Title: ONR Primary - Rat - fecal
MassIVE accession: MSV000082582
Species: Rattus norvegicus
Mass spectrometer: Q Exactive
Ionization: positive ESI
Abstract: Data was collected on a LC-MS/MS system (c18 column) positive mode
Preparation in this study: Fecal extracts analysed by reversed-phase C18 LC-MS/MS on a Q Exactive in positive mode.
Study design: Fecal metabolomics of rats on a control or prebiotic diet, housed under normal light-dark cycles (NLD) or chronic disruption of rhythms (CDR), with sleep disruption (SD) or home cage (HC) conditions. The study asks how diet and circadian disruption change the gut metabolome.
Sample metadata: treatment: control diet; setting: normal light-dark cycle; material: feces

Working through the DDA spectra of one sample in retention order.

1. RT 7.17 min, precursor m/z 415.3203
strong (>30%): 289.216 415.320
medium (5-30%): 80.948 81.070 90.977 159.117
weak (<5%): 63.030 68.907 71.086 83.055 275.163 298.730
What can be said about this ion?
Composition C27H43O3+; not identified further.
Candidates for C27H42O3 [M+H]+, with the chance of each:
- CC(CC#CC(C)(C)O)C1CCC2C(=CC=C3CC(O)C(C)C(O)C3)CCCC21C 0.11
- CCCCCC(C(=O)OC)C1CCC2C3CCC4CC(=O)C=CC4(C)C3CCC12C 0.04
- CCC1C(=O)C2C(CCC3(C)C(C(C)CCC(=O)OC)CCC23)C2(C)CCC=CC12 0.04
- none of these 0.81
Assigned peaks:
- 71.086 C5H11+
- 81.070 C6H9+
- 159.117 C12H15+
- 275.163 C17H23O3+
- 289.216 C19H29O2+
- 415.320 C27H43O3+ precursor

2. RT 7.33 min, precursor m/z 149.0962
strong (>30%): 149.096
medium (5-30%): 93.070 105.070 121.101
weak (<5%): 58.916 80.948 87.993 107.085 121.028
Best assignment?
Composition C10H13O+; not identified further.
Candidates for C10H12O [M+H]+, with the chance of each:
- Mesitaldehyde, Cc1cc(C)c(C=O)c(C)c1 0.09
- Cuminaldehyde, CC(C)c1ccc(C=O)cc1 0.03
- 2,4,5-trimethylbenzaldehyde, Cc1cc(C)c(C=O)cc1C 0.03
- none of these 0.85
Assigned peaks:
- 93.070 C7H9+
- 105.070 C8H9+
- 107.085 C8H11+
- 121.101 C9H13+
- 149.096 C10H13O+ precursor

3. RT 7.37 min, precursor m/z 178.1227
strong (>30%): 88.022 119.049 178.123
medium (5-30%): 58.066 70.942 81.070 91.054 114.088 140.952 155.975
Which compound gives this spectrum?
Composition C11H16NO+; not identified further.
Candidates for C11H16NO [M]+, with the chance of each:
- trimethyl(phenacyl)azanium, C[N+](C)(C)CC(=O)c1ccccc1 0.23
- (3-formylphenyl)methyl-trimethylazanium, C[N+](C)(C)Cc1cccc(C=O)c1 0.18
- (2-formylphenyl)methyl-trimethylazanium, C[N+](C)(C)Cc1ccccc1C=O 0.17
- (4-formylphenyl)methyl-trimethylazanium, C[N+](C)(C)Cc1ccc(C=O)cc1 0.04
- none of these 0.38
Assigned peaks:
- 58.066 C3H8N+
- 81.070 C6H9+
- 91.054 C7H7+
- 119.049 C8H7O+
- 178.123 C11H16NO+ precursor

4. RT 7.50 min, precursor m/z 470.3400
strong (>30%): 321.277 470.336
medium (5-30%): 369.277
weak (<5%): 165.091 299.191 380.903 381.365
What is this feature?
Not annotated.

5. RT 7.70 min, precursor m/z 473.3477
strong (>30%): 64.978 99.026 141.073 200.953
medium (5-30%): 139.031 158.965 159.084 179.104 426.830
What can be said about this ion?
No confident match or formula.

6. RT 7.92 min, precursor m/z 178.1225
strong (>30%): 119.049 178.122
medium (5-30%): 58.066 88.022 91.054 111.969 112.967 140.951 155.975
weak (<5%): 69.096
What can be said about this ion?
Composition C11H16NO+; not identified further.
Candidates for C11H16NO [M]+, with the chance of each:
- trimethyl(phenacyl)azanium, C[N+](C)(C)CC(=O)c1ccccc1 0.23
- (3-formylphenyl)methyl-trimethylazanium, C[N+](C)(C)Cc1cccc(C=O)c1 0.18
- (2-formylphenyl)methyl-trimethylazanium, C[N+](C)(C)Cc1ccccc1C=O 0.17
- (4-formylphenyl)methyl-trimethylazanium, C[N+](C)(C)Cc1ccc(C=O)cc1 0.04
- none of these 0.38
Assigned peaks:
- 58.066 C3H8N+
- 91.054 C7H7+
- 119.049 C8H7O+
- 178.122 C11H16NO+ precursor

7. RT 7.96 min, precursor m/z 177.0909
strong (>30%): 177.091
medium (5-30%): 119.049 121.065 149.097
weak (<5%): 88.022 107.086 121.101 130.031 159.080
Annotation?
Composition C11H13O2+; not identified further.
Assigned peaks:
- 107.086 C8H11+
- 119.049 C8H7O+
- 121.065 C8H9O+
- 121.101 C9H13+
- 149.097 C10H13O+
- 159.080 C11H11O+
- 177.091 C11H13O2+ precursor

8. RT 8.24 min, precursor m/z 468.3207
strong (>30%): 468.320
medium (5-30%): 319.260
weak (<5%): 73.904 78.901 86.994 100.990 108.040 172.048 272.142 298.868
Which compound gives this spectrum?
No confident match or formula.

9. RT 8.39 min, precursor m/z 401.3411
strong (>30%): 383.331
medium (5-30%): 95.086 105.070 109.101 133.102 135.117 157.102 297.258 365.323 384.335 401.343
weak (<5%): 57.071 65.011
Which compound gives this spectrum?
Composition C27H45O2+; not identified further. Likely class: Steroids and steroid derivatives.
Assigned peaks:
- 57.071 C4H9+
- 95.086 C7H11+
- 105.070 C8H9+
- 109.101 C8H13+
- 133.102 C10H13+
- 135.117 C10H15+
- 157.102 C12H13+
- 297.258 C22H33+
- 383.331 C27H43O+
- 401.343 C27H45O2+ precursor

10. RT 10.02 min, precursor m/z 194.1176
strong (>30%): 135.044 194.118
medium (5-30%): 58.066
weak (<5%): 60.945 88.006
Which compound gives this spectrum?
Likely formula C11H15NO2 ([M+H]+, ion C11H16NO2+).
Candidates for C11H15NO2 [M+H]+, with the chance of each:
- 1,3-Benzodioxolylbutanamine, CCC(N)Cc1ccc2c(c1)OCO2 0.13
- CNC(C)Cc1cccc(C(=O)O)c1 (in silico) 0.06
- none of these 0.81
Assigned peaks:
- 58.066 C3H8N+
- 135.044 C8H7O2+
- 194.118 C11H16NO2+ precursor

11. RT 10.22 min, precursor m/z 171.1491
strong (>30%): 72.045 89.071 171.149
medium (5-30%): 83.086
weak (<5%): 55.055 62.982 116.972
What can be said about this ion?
Likely formula C9H18N2O ([M+H]+, ion C9H19N2O+).
Candidates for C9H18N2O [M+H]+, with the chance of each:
- 3-Cyclohexyl-1,1-dimethylurea, CN(C)C(=O)NC1CCCCC1 0.28
- none of these 0.72
Assigned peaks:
- 55.055 C4H7+
- 72.045 C3H6NO+
- 83.086 C6H11+
- 89.071 C3H9N2O+
- 171.149 C9H19N2O+ precursor

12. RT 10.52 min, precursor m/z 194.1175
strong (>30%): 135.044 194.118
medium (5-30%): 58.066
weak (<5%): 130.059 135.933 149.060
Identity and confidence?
Likely formula C11H15NO2 ([M+H]+, ion C11H16NO2+).
Candidates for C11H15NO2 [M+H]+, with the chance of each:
- 1,3-Benzodioxolylbutanamine, CCC(N)Cc1ccc2c(c1)OCO2 0.08
- CNC(C)Cc1cccc(C(=O)O)c1 (in silico) 0.06
- none of these 0.86
Assigned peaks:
- 58.066 C3H8N+
- 135.044 C8H7O2+
- 149.060 C9H9O2+
- 194.118 C11H16NO2+ precursor
